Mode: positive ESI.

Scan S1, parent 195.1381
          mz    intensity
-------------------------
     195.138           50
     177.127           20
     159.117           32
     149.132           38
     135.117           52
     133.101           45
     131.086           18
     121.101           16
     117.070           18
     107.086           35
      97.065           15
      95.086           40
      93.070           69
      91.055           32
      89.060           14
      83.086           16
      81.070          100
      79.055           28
Main product ions: 135.117 C10H15+, 95.086 C7H11+, 93.070 C7H9+, 81.070 C6H9+. The ion is C12H19O2+. tR 229 s.

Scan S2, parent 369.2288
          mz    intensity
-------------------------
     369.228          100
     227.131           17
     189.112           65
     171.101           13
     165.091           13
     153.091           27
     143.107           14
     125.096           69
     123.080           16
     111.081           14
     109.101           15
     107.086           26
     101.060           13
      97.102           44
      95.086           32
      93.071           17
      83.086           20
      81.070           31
The ion is C20H33O6+. tR 230 s.

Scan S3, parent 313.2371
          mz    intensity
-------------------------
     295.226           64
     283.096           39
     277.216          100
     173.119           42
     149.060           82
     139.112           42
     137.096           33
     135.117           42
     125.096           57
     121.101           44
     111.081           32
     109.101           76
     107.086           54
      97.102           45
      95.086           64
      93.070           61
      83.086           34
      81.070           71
Assigned ions: 277.216 C18H29O2+, 149.060 C9H9O2+, 109.101 C8H13+. The ion is C18H33O4+. tR 231 s.

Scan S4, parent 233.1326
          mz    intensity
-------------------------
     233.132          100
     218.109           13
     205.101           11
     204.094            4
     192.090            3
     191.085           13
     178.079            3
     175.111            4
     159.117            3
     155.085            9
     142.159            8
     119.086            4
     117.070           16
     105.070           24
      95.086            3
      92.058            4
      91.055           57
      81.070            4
Main product ions: 191.085 C15H11+, 117.070 C9H9+, 105.070 C8H9+, 91.055 C7H7+. The ion is C18H17+. tR 231 s.

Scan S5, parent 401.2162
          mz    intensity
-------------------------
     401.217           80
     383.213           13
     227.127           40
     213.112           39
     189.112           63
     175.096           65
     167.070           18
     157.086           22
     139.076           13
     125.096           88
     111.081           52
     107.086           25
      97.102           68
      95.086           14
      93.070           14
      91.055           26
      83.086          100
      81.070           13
The ion is C20H33O8+. This ion alone may not settle the call. tR 231 s.

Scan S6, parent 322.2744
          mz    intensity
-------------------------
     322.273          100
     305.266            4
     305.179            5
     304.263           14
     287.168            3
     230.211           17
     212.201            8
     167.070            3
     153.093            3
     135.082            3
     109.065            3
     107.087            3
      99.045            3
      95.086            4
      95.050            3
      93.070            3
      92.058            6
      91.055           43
Fragment formulas: 230.211 C13H28NO2+, 91.055 C7H7+. The ion is C20H36NO2+. tR 233 s.
Candidates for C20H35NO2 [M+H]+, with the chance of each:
- rosiptor, C=C1CCC2C(CN)C(C3(C)CCC(O)CC3CO)CCC12C 10%
- something else 90%

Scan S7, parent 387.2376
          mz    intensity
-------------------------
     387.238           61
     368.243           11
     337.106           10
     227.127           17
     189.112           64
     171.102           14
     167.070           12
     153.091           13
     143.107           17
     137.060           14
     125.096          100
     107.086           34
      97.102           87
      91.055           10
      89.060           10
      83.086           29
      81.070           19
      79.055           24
Main product ions: 189.112 C9H17O4+, 125.096 C8H13O+, 107.086 C8H11+, 97.102 C7H13+. The ion is C20H35O7+. tR 234 s.

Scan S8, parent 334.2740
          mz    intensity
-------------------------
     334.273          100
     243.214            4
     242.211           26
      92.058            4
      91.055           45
Fragments: 242.211 C14H28NO2+, 91.055 C7H7+. C21H36NO2+; most likely C21H36NO2 as [M]+. No structure assigned. tR 234 s.
Candidates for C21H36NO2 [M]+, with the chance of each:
- C[N+](C)(CCCCCCCCCCCC(=O)O)Cc1ccccc1 (in silico) 15%
- benzyl-(2-decoxy-2-oxoethyl)-dimethylazanium, CCCCCCCCCCOC(=O)C[N+](C)(C)Cc1ccccc1 5%
- something else 80%

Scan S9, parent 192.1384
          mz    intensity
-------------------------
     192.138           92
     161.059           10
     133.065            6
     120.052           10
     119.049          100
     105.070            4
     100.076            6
Fragments: 133.065 C9H9O+, 119.049 C8H7O+, 100.076 C5H10NO+. The ion is C12H18NO+. tR 235 s.

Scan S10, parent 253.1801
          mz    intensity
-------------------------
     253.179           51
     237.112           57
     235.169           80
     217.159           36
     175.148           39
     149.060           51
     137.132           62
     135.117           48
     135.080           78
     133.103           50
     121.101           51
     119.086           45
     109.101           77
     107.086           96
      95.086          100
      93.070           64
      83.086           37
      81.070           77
Fragments: 107.086 C8H11+, 95.086 C7H11+. C15H25O3+; most likely C15H24O3 as [M+H]+. No structure assigned. tR 237 s.

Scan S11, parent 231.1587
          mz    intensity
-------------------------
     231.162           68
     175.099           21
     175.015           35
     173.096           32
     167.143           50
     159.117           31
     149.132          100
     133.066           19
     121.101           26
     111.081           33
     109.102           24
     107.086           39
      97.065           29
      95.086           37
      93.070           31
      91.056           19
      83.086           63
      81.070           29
Fragment formulas: 167.143 C11H19O+, 149.132 C11H17+, 83.086 C6H11+. Level 3: C12H22O4 | [M+H]+ | Dodecanedioic acid or isomer | O=C(O)CCCCCCCCCCC(=O)O In shorthand, FA 12:1;O2. Branching and double-bond position are not determined by this spectrum. Belongs to Lipids and lipid-like molecules / Fatty Acyls. tR 241 s.

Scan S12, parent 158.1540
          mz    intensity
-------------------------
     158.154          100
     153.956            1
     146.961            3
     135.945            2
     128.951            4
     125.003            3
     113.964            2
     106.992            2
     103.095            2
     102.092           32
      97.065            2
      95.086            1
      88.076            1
Main product ions: 102.092 C5H12NO+, 95.086 C7H11+, 88.076 C4H10NO+. C9H20NO+; most likely C9H19NO as [M+H]+. No structure assigned. tR 243 s.

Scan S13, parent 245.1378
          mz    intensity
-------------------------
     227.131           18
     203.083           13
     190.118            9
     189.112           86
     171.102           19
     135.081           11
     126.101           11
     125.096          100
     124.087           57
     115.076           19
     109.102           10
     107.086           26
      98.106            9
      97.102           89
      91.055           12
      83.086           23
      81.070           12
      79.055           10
No annotation. tR 244 s.

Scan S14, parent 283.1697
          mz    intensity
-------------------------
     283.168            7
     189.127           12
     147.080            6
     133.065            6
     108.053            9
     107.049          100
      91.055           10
Assigned ions: 189.127 C13H17O+, 133.065 C9H9O+, 107.049 C7H7O+, 91.055 C7H7+. The ion is C19H23O2+. tR 245 s.
Candidates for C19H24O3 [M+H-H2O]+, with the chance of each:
- Centrolobol, Oc1ccc(CCCCC(O)CCc2ccc(O)cc2)cc1 10%
- something else 90%

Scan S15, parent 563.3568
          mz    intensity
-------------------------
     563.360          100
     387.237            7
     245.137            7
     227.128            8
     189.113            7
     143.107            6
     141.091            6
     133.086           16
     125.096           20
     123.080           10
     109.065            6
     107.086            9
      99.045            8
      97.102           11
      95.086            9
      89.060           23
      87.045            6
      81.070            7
Fragment formulas: 125.096 C8H13O+, 97.102 C7H13+. Precursor ion composition C32H51O8+; no structure assigned. tR 249 s.

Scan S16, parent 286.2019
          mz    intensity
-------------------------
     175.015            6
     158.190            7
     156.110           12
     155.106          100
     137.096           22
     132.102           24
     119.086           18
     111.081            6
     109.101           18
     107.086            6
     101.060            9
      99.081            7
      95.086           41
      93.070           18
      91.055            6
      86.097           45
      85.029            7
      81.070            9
Peaks explained: 155.106 C9H15O2+, 137.096 C9H13O+, 132.102 C6H14NO2+, 109.101 C8H13+, 95.086 C7H11+, 86.097 C5H12N+. The ion is C15H28NO4+. Class: Carboxylic acids and derivatives. tR 249 s.

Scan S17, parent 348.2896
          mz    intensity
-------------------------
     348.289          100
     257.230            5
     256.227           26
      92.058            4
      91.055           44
Fragment formulas: 256.227 C15H30NO2+, 91.055 C7H7+. C22H38NO2+; most likely C22H38NO2 as [M]+. No structure assigned. Class: Benzene and substituted derivatives. tR 251 s.
Candidates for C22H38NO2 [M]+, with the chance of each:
- C[N+](C)(CCCCCCCCCCCCC(=O)O)Cc1ccccc1 (in silico) 16%
- Benzyl-(1-methoxycarbonyl-undecyl)-dimethyl-ammonium, CCCCCCCCCCC(C(=O)OC)[N+](C)(C)Cc1ccccc1 7%
- something else 77%

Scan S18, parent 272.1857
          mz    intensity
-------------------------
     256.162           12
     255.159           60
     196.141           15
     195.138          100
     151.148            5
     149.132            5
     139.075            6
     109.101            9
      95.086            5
Assigned ions: 255.159 C14H23O4+, 195.138 C12H19O2+, 151.148 C11H19+, 149.132 C11H17+, 139.075 C8H11O2+, 109.101 C8H13+. The ion is C14H26NO4+. tR 255 s.

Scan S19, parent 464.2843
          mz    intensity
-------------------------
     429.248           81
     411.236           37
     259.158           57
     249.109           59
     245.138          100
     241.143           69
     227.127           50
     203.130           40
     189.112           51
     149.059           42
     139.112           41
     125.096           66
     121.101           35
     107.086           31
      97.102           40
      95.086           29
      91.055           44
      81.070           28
The ion is C22H42NO9+. Class: Glycerolipids. tR 255 s.

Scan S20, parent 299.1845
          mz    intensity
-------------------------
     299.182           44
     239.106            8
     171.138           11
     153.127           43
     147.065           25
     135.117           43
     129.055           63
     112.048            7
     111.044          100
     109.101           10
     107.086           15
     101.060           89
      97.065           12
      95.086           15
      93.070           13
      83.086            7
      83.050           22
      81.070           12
Fragment formulas: 111.044 C6H7O2+, 101.060 C5H9O2+. The ion is C16H27O5+. tR 257 s.

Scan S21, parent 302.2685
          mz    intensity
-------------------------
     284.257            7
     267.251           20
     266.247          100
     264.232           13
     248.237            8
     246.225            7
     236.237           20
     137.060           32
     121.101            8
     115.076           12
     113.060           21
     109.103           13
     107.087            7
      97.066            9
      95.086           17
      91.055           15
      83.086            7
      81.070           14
C17H36NO3+; most likely C17H35NO3 as [M+H]+. No structure assigned. tR 258 s.

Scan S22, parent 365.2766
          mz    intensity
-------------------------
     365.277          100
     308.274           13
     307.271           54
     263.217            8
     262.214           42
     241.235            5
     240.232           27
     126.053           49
Peaks explained: 307.271 C17H36N2NaO+, 126.053 C4H9NNaO2+. [M+Na]+ of C19H38N2O3: Lauramidopropyl betaine, CCCCCCCCCCCC(=O)NCCC[N+](C)(C)CC(=O)[O-], or an isomer much like it. Class: Carboxylic acids and derivatives. tR 259 s.
Candidates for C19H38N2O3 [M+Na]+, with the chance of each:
- Lauramidopropyl betaine, CCCCCCCCCCCC(=O)NCCC[N+](C)(C)CC(=O)[O-] 92%
- something else 8%

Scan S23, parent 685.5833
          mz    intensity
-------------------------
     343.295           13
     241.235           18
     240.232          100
Assigned ions: 343.295 C19H39N2O3+, 240.232 C15H30NO+. The ion is C38H77N4O6+. tR 259 s.
Candidates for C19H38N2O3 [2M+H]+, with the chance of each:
- Lauramidopropyl betaine, CCCCCCCCCCCC(=O)NCCC[N+](C)(C)CC(=O)[O-] 30%
- something else 70%

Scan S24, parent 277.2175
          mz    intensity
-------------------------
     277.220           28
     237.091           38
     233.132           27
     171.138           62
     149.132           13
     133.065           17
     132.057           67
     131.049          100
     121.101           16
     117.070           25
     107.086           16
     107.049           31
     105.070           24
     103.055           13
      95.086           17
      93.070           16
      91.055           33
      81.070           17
Fragment formulas: 171.138 C10H19O2+, 131.049 C9H7O+. The ion is C18H29O2+. tR 261 s.

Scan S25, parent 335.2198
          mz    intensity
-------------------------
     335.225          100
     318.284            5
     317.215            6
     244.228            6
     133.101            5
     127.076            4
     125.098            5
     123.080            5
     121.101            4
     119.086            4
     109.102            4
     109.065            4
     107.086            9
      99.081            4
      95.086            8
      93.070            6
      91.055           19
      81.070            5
Assigned ions: 107.086 C8H11+, 95.086 C7H11+, 91.055 C7H7+. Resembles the [M+H-H2O]+ spectrum of FA 18:3;O2 (m/z 293.2111); the precursor differs by +C2H2O. That gives C20H31O4+. Treat the relationship as a lead only. tR 261 s.

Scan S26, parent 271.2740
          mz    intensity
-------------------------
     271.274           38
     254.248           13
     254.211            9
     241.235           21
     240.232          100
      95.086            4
Assigned ions: 254.248 C16H32NO+, 240.232 C15H30NO+, 95.086 C7H11+. C16H35N2O+; most likely C16H34N2O as [M+H]+. No structure assigned. tR 265 s.
Candidates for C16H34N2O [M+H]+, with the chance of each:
- N-[3-(methylamino)propyl]dodecanamide, CCCCCCCCCCCC(=O)NCCCNC 25%
- something else 75%

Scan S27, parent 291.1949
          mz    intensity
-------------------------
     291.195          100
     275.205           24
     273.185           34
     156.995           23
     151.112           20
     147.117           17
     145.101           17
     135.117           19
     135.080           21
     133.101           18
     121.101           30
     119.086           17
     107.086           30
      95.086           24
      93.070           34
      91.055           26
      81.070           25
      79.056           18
Fragment formulas: 273.185 C18H25O2+, 107.086 C8H11+, 93.070 C7H9+. The ion is C18H27O3+. tR 270 s.

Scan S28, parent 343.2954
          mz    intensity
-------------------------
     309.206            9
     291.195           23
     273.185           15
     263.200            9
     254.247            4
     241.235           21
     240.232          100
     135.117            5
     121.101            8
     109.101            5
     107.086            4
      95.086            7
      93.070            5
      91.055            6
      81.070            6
Assigned ions: 240.232 C15H30NO+, 135.117 C10H15+, 121.101 C9H13+, 95.086 C7H11+, 91.055 C7H7+, 81.070 C6H9+. The ion is C19H39N2O3+. tR 270 s.

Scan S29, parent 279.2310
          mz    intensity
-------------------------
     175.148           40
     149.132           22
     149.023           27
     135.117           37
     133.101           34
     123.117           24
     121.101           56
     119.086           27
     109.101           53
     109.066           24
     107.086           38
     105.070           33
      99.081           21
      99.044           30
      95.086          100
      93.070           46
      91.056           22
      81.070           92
Main product ions: 95.086 C7H11+, 81.070 C6H9+. C18H30O2, [M+H]+: FA 18:3 or an isomer (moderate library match). Double-bond position and branching are not determined. Compound class: fatty acid. tR 272 s.

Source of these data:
Source given for the study: environmental samples
Mass spectrometer: Q Exactive
Preparation in this study: Surfaces swabbed with prewashed 50% ethanol swabs; extracts analyzed by LC-MS/MS on a Q Exactive in data-dependent mode.
Sample: setting: roommates apartment; extract: 50% ethanol swab; material: surface swab
Project: MS Human Habitat Group 4
